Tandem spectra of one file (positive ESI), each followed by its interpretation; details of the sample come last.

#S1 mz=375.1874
{(86.097,999) [C5H12N+] (132.102,552) [C6H14NO2+] (217.082,323) [C8H13N2O5+] (189.123,284) [C8H17N2O3+] (84.045,203) [C4H6NO+] (181.061,201) [C8H9N2O3+] (143.118,200) [C7H15N2O+] (245.077,200) [C9H13N2O6+] (169.061,191) [C7H9N2O3+] (102.055,169) [C4H8NO2+] (116.071,148) [C5H10NO2+] (199.072,111) [C8H11N2O4+] (167.082,90) [C8H11N2O2+] (88.039,82) [C3H6NO2+]}
Call: C15H27N4O7+; most likely C15H26N4O7 as [M+H]+. No structure assigned. Confidence 0.91. It comes off at 62 s.

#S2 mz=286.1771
{(127.087,999) [C6H11N2O+] (70.066,780) [C4H8N+] (155.082,584) [C7H11N2O2+] (229.155,199) [C11H21N2O3+] (86.097,177) [C5H12N+] (286.176,94) [C13H24N3O4+ precursor] (116.071,82) [C5H10NO2+] (128.090,58) (72.081,52) [C4H10N+] (84.081,46) [C5H10N+] (156.086,45)}
Call: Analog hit: diprotin A | CCC(C)C(N)C(=O)N1CCCC1C(=O)NC(C(=O)O)C(C)CC | [M+H]+ | delta -56.0626 | -C4H8. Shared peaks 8, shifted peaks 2. Likely C13H23N3O4, observed as [M+H]+. The formula is firmer than the structure. It comes off at 64 s.

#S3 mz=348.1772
{(217.082,999) [C8H13N2O5+] (189.087,895) [C7H13N2O4+] (86.097,855) [C5H12N+] (171.077,743) [C7H11N2O3+] (132.102,606) [C6H14NO2+] (74.060,560) [C3H8NO+] (129.066,298) [C5H9N2O2+] (126.055,215) [C6H8NO2+] (70.066,201) [C4H8N+] (84.045,195) [C4H6NO+] (201.123,189) [C9H17N2O3+] (247.129,188) [C10H19N2O5+] (72.081,182) [C4H10N+] (144.066,170) [C6H10NO3+]}
Call: C14H26N3O7+; most likely C14H25N3O7 as [M+H]+. No structure assigned. Confidence 0.97. It comes off at 64 s.

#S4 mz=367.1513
{(229.097,999) [C13H13N2O2+] (188.071,994) [C11H10NO2+] (110.071,928) (223.156,863) (251.150,788) (144.081,453) [C10H10N+] (349.140,414) [C17H21N2O6+] (86.097,383) [C5H12N+] (120.081,376) (146.060,370) [C9H8NO+] (332.112,353) (70.066,327) [C4H8N+] (84.081,313) [C5H10N+] (116.071,304) [C5H10NO2+]}
Call: C17H23N2O7+; most likely C17H22N2O7 as [M+H]+. No structure assigned. Confidence 0.97. It comes off at 65 s.
Possible structures for C17H22N2O7 [M+H]+ (probability): 1-beta-D-Glucopyranosyl-L-tryptophan, NC(Cc1cn(C2OC(CO)C(O)C(O)C2O)c2ccccc12)C(=O)O (9%); Tryptophan 2-C-mannoside, NC(Cc1c(C2OC(CO)C(O)C(O)C2O)[nH]c2ccccc12)C(=O)O (6%); not listed (85%)

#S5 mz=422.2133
{(72.081,999) [C4H10N+] (86.097,871) [C5H12N+] (70.066,622) [C4H8N+] (74.060,432) [C3H8NO+] (126.055,386) [C6H8NO2+] (116.071,357) [C5H10NO2+] (84.081,356) [C5H10N+] (120.081,342) (84.045,335) [C4H6NO+] (233.150,328) [C10H21N2O4+] (112.051,290) [C4H6N3O+] (132.102,286) [C6H14NO2+] (215.139,260) [C10H19N2O3+] (136.076,254) [C8H10NO+]}
Call: Ion formula C17H32N3O9+; adduct and structure open. Another ion of the same compound would help confirm this. Confidence 0.95. It comes off at 71 s.

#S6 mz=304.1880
{(145.097,999) [C6H13N2O2+] (173.092,688) [C7H13N2O3+] (86.097,492) [C5H12N+] (74.060,274) [C3H8NO+] (132.102,269) [C6H14NO2+] (116.071,260) [C5H10NO2+] (70.066,257) [C4H8N+] (100.076,229) [C5H10NO+] (101.071,175) [C4H9N2O+] (84.081,171) [C5H10N+] (203.139,122) [C9H19N2O3+] (110.072,120) [C5H8N3+] (72.081,110) [C4H10N+] (146.082,97) [C6H12NO3+]}
Call: C13H26N3O5+; most likely C13H25N3O5 as [M+H]+. No structure assigned. Class: Polypeptides. Confidence 0.97. It comes off at 72 s.
Possible structures for C13H25N3O5 [M+H]+ (probability): Thr-Ala-Ile, CCC(C)C(NC(=O)C(C)NC(=O)C(N)C(C)O)C(=O)O (26%); Thr-Ala-Leu, CC(C)CC(NC(=O)C(C)NC(=O)C(N)C(C)O)C(=O)O (9%); not listed (65%)

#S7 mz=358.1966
{(86.097,999) [C5H12N+] (70.066,976) [C4H8N+] (132.102,680) [C6H14NO2+] (181.097,575) [C9H13N2O2+] (209.092,516) [C10H13N2O3+] (72.081,150) [C4H10N+] (84.045,147) [C4H6NO+] (116.071,131) [C5H10NO2+] (229.155,127) [C11H21N2O3+] (187.108,97) [C8H15N2O3+] (185.165,92) [C10H21N2O+] (339.203,83) (199.180,82) [C11H23N2O+] (84.081,81) [C5H10N+]}
Call: C16H28N3O6+; most likely C16H27N3O6 as [M+H]+. No structure assigned. Confidence 0.97. It comes off at 74 s.
Possible structures for C16H27N3O6 [M+H]+ (probability): Glu-Pro-Ile, CCC(C)C(NC(=O)C1CCCN1C(=O)C(N)CCC(=O)O)C(=O)O (15%); Glu-Pro-Leu, CC(C)CC(NC(=O)C1CCCN1C(=O)C(N)CCC(=O)O)C(=O)O (8%); Glu-Ile-Pro, CCC(C)C(NC(=O)C(N)CCC(=O)O)C(=O)N1CCCC1C(=O)O (6%); not listed (71%)

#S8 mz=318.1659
{(86.097,999) [C5H12N+] (132.102,668) [C6H14NO2+] (70.066,302) [C4H8N+] (72.081,279) [C4H10N+] (84.045,175) [C4H6NO+] (84.081,165) [C5H10N+] (159.077,136) [C6H11N2O3+] (187.072,133) [C7H11N2O4+] (169.061,127) [C7H9N2O3+] (189.124,127) [C8H17N2O3+] (141.066,121) [C6H9N2O2+] (143.118,115) [C7H15N2O+] (120.081,108) (116.071,100) [C5H10NO2+]}
Call: C13H24N3O6+; most likely C13H23N3O6 as [M+H]+. No structure assigned. Class: Carboxylic acids and derivatives. Confidence 0.94. It comes off at 75 s.
Possible structures for C13H23N3O6 [M+H]+ (probability): Glu-Gly-Leu, CC(C)CC(NC(=O)CNC(=O)C(N)CCC(=O)O)C(=O)O (16%); Glu-Gly-Ile, CCC(C)C(NC(=O)CNC(=O)C(N)CCC(=O)O)C(=O)O (8%); not listed (76%)

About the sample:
Source: Mus musculus
MS platform: QExactive
Strain: DBA/2J
Time: 1 week
Material: feces
Study: Mouse Paroxetine administration
